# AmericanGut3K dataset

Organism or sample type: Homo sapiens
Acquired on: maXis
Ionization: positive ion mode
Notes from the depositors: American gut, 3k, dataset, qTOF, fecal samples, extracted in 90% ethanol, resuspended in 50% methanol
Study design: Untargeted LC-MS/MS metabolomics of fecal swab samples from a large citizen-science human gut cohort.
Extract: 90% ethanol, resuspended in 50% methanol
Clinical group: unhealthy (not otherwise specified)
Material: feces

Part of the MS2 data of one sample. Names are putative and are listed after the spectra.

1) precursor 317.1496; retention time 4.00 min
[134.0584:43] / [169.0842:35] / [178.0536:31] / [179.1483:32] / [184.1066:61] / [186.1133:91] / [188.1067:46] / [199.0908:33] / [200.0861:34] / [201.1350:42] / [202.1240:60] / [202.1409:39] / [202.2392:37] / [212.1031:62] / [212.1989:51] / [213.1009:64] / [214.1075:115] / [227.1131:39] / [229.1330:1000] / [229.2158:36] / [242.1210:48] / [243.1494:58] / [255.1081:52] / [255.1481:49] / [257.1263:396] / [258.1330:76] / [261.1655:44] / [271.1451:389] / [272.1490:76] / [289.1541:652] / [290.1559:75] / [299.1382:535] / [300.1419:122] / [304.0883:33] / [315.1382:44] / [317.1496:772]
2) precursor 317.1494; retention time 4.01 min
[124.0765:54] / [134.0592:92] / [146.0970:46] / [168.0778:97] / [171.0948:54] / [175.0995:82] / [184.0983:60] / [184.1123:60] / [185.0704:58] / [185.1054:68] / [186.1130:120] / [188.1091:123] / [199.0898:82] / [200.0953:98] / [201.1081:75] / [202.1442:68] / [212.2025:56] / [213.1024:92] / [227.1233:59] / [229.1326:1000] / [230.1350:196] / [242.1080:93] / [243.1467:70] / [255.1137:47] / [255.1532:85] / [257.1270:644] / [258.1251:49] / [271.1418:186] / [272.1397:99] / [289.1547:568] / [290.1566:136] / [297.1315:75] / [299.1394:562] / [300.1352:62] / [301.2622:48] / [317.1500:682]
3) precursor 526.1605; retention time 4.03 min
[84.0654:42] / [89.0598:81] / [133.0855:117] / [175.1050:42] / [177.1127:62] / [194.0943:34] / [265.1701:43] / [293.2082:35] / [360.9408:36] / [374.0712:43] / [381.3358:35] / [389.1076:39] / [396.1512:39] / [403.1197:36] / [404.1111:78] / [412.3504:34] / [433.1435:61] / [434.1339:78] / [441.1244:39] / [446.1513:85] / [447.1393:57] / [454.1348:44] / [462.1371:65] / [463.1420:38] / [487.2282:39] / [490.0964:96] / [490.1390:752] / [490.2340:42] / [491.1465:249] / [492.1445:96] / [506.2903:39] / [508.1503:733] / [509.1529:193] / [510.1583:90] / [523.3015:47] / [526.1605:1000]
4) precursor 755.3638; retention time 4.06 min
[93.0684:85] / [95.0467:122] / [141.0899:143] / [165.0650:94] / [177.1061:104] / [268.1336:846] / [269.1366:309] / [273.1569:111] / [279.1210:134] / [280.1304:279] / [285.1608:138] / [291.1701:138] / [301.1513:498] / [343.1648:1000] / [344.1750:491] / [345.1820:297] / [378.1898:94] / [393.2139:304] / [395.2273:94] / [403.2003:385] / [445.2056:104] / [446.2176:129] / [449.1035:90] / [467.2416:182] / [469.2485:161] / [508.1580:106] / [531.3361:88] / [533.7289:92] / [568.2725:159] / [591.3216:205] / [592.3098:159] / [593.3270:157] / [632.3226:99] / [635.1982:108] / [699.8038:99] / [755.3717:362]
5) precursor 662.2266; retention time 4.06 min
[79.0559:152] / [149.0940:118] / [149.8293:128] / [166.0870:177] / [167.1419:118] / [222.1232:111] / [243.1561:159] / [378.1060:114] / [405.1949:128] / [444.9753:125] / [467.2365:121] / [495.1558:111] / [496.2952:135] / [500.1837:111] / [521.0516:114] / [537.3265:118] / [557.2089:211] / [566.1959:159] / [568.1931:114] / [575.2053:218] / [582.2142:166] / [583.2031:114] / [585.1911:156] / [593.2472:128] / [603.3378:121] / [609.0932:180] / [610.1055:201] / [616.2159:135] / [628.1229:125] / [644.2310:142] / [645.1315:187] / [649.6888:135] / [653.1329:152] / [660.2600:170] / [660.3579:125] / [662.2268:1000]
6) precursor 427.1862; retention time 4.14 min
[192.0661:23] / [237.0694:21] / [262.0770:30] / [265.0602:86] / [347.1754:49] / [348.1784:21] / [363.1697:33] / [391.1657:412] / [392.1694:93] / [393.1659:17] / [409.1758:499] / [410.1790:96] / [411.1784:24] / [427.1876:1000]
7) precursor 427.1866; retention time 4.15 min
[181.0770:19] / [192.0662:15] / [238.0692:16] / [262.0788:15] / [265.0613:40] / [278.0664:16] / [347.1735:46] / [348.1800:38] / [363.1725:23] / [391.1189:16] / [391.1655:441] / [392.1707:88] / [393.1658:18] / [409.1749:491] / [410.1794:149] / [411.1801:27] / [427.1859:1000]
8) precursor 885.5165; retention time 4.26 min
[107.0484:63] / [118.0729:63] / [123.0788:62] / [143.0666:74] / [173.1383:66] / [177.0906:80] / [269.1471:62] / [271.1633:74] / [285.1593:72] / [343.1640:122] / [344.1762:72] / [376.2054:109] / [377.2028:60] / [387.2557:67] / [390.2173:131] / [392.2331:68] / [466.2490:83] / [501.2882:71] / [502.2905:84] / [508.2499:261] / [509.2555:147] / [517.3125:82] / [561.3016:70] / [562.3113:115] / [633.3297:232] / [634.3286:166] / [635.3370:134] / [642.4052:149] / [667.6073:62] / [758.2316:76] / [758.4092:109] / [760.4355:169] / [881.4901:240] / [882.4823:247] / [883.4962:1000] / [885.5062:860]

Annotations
1 (317.1496): Likely formula C17H20N2O4 ([M+H]+, ion C17H21N2O4+). (p = 0.83).
Peak assignments: 188.1067 = C12H14NO+; 213.1009 = C13H13N2O+; 214.1075 = C10H16NO4+; 229.1330 = C14H17N2O+; 243.1494 = C15H19N2O+; 255.1481 = C16H19N2O+; 257.1263 = C15H17N2O2+; 271.1451 = C16H19N2O2+; 289.1541 = C16H21N2O3+; 299.1382 = C17H19N2O3+; 317.1496 = C17H21N2O4+ precursor
Chance of each structure for C17H20N2O4 [M+H]+: CCC1=C(C)C(=O)NC1=Cc1[nH]c(C=O)c(CCC(=O)O)c1C (in silico): 0.11; CCC1=C(C)C(=Cc2[nH]c(C=O)c(CCC(=O)O)c2C)NC1=O (in silico): 0.05; none of these: 0.84
2 (317.1494): Likely formula C17H20N2O4 ([M+H]+, ion C17H21N2O4+). (p = 0.84).
Peak assignments: 134.0592 = C8H8NO+; 146.0970 = C10H12N+; 184.1123 = C13H14N+; 185.0704 = C11H9N2O+; 186.1130 = C9H16NO3+; 213.1024 = C13H13N2O+; 229.1326 = C14H17N2O+; 255.1137 = C15H15N2O2+; 257.1270 = C15H17N2O2+; 271.1418 = C16H19N2O2+; 289.1547 = C16H21N2O3+; 299.1394 = C17H19N2O3+; 317.1500 = C17H21N2O4+ precursor
3 (526.1605): Ion C22H21FN9O6+; neutral C22H20FN9O6, RDBE 17; structure open.
Peak assignments: 441.1244 = C18H17N8O6+; 490.1390 = C22H17FN9O4+; 491.1465 = C22H18FN9O4+•; 508.1503 = C22H19FN9O5+; 526.1605 = C22H21FN9O6+ precursor
4 (755.3638): No annotation.
5 (662.2266): Not annotated.
6 (427.1862): Likely formula C23H26N2O6 ([M+H]+, ion C23H27N2O6+). (p = 0.93).
Peak assignments: 192.0661 = C10H10NO3+; 265.0602 = C15H9N2O3+; 347.1754 = C22H23N2O2+; 363.1697 = C22H23N2O3+; 391.1657 = C23H23N2O4+; 409.1758 = C23H25N2O5+; 427.1876 = C23H27N2O6+ precursor
7 (427.1866): Likely formula C23H26N2O6 ([M+H]+, ion C23H27N2O6+). (p = 0.93).
Peak assignments: 265.0613 = C15H9N2O3+; 347.1735 = C22H23N2O2+; 391.1655 = C23H23N2O4+; 409.1749 = C23H25N2O5+; 427.1859 = C23H27N2O6+ precursor
8 (885.5165): Unassigned.
